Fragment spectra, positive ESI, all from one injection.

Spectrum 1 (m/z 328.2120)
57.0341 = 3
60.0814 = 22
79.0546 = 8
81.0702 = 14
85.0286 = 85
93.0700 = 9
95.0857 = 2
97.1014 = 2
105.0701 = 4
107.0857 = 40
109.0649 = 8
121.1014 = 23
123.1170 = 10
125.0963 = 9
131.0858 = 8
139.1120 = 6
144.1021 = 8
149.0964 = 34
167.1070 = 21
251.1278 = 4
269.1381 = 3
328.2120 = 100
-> Level 3: CAR 10:2;O | C17H29NO5 | [M+H]+. Only the carbons, unsaturation and extra oxygens of the chain are known. tR 136 s.
Peak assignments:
- 328.2120 C17H30NO5+ precursor
- 251.1278 C14H19O4+
- 167.1070 C10H15O2+
- 149.0964 C10H13O+
- 144.1021 C7H14NO2+
- 139.1120 C9H15O+
- 131.0858 C10H11+
- 125.0963 C8H13O+
- 123.1170 C9H15+
- 121.1014 C9H13+
- 109.0649 C7H9O+
- 107.0857 C8H11+
- 105.0701 C8H9+
- 93.0700 C7H9+
- 85.0286 C4H5O2+
- 81.0702 C6H9+
- 79.0546 C6H7+
- 60.0814 C3H10N+

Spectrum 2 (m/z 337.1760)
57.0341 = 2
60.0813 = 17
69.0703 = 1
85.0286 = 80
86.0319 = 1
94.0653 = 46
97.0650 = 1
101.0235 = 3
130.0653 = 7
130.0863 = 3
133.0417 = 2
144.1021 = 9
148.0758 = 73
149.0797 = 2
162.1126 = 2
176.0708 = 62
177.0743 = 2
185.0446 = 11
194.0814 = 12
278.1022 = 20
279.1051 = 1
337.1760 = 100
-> Ion C17H25N2O5+, likely [M+H]+ of C17H24N2O5; structure open. tR 137 s.
Peak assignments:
- 337.1760 C17H25N2O5+ precursor
- 278.1022 C14H16NO5+
- 194.0814 C10H12NO3+
- 185.0446 C8H9O5+
- 176.0708 C10H10NO2+
- 148.0758 C9H10NO+
- 144.1021 C7H14NO2+
- 130.0653 C9H8N+
- 94.0653 C6H8N+
- 85.0286 C4H5O2+
- 60.0813 C3H10N+
Ranked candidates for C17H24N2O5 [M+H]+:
- C[N+](C)(C)CC(CC(=O)[O-])OC(=O)CCC(=O)Nc1ccccc1 (in silico), p=22%
- none of these, p=78%

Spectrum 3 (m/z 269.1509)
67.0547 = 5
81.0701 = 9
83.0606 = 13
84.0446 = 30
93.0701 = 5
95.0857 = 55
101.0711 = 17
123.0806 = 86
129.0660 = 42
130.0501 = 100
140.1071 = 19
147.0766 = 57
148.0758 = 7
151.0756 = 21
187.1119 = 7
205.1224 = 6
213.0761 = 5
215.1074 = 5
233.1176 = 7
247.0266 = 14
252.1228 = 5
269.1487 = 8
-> Ion C13H21N2O4+, likely [M+H]+ of C13H20N2O4; structure open. Class: Carboxylic acids and derivatives. tR 137 s.
Peak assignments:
- 269.1487 C13H21N2O4+ precursor
- 252.1228 C13H18NO4+
- 151.0756 C9H11O2+
- 148.0758 C9H10NO+
- 147.0766 C5H11N2O3+
- 140.1071 C8H14NO+
- 130.0501 C5H8NO3+
- 129.0660 C5H9N2O2+
- 123.0806 C8H11O+
- 101.0711 C4H9N2O+
- 95.0857 C7H11+
- 93.0701 C7H9+
- 84.0446 C4H6NO+
- 83.0606 C4H7N2+
- 81.0701 C6H9+
- 67.0547 C5H7+

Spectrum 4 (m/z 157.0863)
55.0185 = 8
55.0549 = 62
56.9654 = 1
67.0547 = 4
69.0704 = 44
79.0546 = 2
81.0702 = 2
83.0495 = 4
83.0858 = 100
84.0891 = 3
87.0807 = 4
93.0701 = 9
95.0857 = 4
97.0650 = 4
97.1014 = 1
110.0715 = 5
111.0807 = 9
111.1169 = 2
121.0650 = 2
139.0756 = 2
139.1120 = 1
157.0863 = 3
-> The ion is C8H13O3+. tR 137 s.
Peak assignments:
- 157.0863 C8H13O3+ precursor
- 111.0807 C7H11O+
- 93.0701 C7H9+
- 87.0807 C5H11O+
- 83.0858 C6H11+
- 83.0495 C5H7O+
- 69.0704 C5H9+
- 55.0549 C4H7+
- 55.0185 C3H3O+

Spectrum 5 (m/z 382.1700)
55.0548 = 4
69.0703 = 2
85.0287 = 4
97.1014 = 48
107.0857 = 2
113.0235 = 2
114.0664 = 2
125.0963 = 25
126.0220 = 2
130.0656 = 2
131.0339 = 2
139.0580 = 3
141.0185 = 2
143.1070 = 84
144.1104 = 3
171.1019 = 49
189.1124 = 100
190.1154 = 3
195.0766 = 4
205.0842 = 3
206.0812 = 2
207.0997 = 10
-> Ion C15H28NO10+, likely [M+NH4]+ of C15H24O10; structure open. tR 138 s.
Peak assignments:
- 189.1124 C9H17O4+
- 171.1019 C9H15O3+
- 143.1070 C8H15O2+
- 125.0963 C8H13O+
- 97.1014 C7H13+

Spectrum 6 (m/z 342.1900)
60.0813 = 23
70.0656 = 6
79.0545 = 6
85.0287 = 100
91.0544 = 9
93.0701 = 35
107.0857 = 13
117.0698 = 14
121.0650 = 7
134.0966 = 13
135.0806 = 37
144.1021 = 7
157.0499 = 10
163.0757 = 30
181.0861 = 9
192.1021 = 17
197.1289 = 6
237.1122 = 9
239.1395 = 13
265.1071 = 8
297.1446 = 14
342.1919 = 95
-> CAR 10:3;O2, C17H27NO6, [M+H]+; acylcarnitine by its class-specific fragments. The places of the oxygens and of any double bond are not determined. tR 138 s.
Peak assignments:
- 342.1919 C17H28NO6+ precursor
- 265.1071 C14H17O5+
- 237.1122 C13H17O4+
- 192.1021 C11H14NO2+
- 181.0861 C10H13O3+
- 163.0757 C10H11O2+
- 157.0499 C7H9O4+
- 144.1021 C7H14NO2+
- 135.0806 C9H11O+
- 134.0966 C9H12N+
- 121.0650 C8H9O+
- 117.0698 C9H9+
- 107.0857 C8H11+
- 93.0701 C7H9+
- 91.0544 C7H7+
- 85.0287 C4H5O2+
- 79.0545 C6H7+
- 70.0656 C4H8N+
- 60.0813 C3H10N+

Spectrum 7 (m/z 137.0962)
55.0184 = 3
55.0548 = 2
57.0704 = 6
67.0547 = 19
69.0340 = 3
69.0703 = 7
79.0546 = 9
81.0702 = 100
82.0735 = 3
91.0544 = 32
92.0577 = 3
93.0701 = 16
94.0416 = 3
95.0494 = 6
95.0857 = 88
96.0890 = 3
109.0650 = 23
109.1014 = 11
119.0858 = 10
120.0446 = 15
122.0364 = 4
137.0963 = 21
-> The ion is C9H13O+. tR 139 s.
Peak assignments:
- 137.0963 C9H13O+ precursor
- 119.0858 C9H11+
- 109.1014 C8H13+
- 109.0650 C7H9O+
- 95.0857 C7H11+
- 95.0494 C6H7O+
- 93.0701 C7H9+
- 91.0544 C7H7+
- 81.0702 C6H9+
- 79.0546 C6H7+
- 69.0703 C5H9+
- 67.0547 C5H7+
- 57.0704 C4H9+

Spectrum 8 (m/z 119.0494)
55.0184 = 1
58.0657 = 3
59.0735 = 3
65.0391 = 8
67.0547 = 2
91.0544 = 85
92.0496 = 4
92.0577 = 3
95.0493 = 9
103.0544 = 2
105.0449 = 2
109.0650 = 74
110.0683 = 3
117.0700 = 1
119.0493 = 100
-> The ion is C8H7O+. tR 141 s.
Peak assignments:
- 119.0493 C8H7O+ precursor
- 91.0544 C7H7+
- 65.0391 C5H5+

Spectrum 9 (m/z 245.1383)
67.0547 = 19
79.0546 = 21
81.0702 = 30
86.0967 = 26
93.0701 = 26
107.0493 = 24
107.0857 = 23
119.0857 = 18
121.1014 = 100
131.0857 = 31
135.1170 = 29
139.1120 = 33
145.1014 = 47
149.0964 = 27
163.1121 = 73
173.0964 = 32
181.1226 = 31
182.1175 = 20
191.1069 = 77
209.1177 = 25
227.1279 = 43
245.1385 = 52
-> Ion C12H21O5+; neutral C12H20O5, RDBE 3; structure open. tR 141 s.
Peak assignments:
- 245.1385 C12H21O5+ precursor
- 227.1279 C12H19O4+
- 209.1177 C12H17O3+
- 191.1069 C12H15O2+
- 181.1226 C11H17O2+
- 173.0964 C12H13O+
- 163.1121 C11H15O+
- 149.0964 C10H13O+
- 145.1014 C11H13+
- 139.1120 C9H15O+
- 135.1170 C10H15+
- 131.0857 C10H11+
- 121.1014 C9H13+
- 119.0857 C9H11+
- 107.0857 C8H11+
- 107.0493 C7H7O+
- 93.0701 C7H9+
- 81.0702 C6H9+
- 79.0546 C6H7+
- 67.0547 C5H7+

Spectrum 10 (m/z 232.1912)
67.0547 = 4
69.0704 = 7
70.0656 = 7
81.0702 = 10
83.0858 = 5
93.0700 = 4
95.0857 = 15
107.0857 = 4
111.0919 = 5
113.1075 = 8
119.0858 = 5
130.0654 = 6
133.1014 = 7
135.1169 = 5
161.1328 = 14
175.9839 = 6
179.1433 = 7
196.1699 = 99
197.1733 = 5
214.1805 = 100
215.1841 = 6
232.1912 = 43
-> Ion C12H26NO3+, likely [M+H]+ of C12H25NO3; structure open. tR 142 s.
Peak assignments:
- 232.1912 C12H26NO3+ precursor
- 214.1805 C12H24NO2+
- 196.1699 C12H22NO+
- 179.1433 C12H19O+
- 161.1328 C12H17+
- 135.1169 C10H15+
- 133.1014 C10H13+
- 119.0858 C9H11+
- 107.0857 C8H11+
- 95.0857 C7H11+
- 93.0700 C7H9+
- 83.0858 C6H11+
- 81.0702 C6H9+
- 70.0656 C4H8N+
- 69.0704 C5H9+

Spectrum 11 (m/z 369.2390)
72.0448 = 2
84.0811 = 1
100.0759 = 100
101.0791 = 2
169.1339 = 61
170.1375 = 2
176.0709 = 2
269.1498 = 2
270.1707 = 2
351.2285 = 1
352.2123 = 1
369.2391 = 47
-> Tentative composition C19H33N2O5+. tR 142 s.
Peak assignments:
- 369.2391 C19H33N2O5+ precursor
- 169.1339 C9H17N2O+
- 100.0759 C5H10NO+

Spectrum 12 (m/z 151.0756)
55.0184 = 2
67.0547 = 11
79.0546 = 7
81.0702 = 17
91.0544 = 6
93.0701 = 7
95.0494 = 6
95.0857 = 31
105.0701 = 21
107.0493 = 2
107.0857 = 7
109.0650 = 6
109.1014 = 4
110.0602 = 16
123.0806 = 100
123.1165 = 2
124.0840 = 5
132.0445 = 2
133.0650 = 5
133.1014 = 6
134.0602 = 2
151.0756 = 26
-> The ion is C9H11O2+. May be an in-source fragment. tR 143 s.
Peak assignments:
- 151.0756 C9H11O2+ precursor
- 133.0650 C9H9O+
- 123.0806 C8H11O+
- 109.0650 C7H9O+
- 107.0857 C8H11+
- 105.0701 C8H9+
- 95.0857 C7H11+
- 95.0494 C6H7O+
- 93.0701 C7H9+
- 91.0544 C7H7+
- 81.0702 C6H9+
- 79.0546 C6H7+
- 67.0547 C5H7+

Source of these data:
Organism: Homo sapiens
Acquired on: Q Exactive
Study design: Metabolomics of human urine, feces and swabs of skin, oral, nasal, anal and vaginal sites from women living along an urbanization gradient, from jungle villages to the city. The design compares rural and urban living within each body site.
Clinical group: healthy
Method: C18 positive ESI, Q Exactive
Material: urine
Extract: methanol
Title: Amerindians UrbanizationGradient
Tags: feces, urine, skin, urban
Accession: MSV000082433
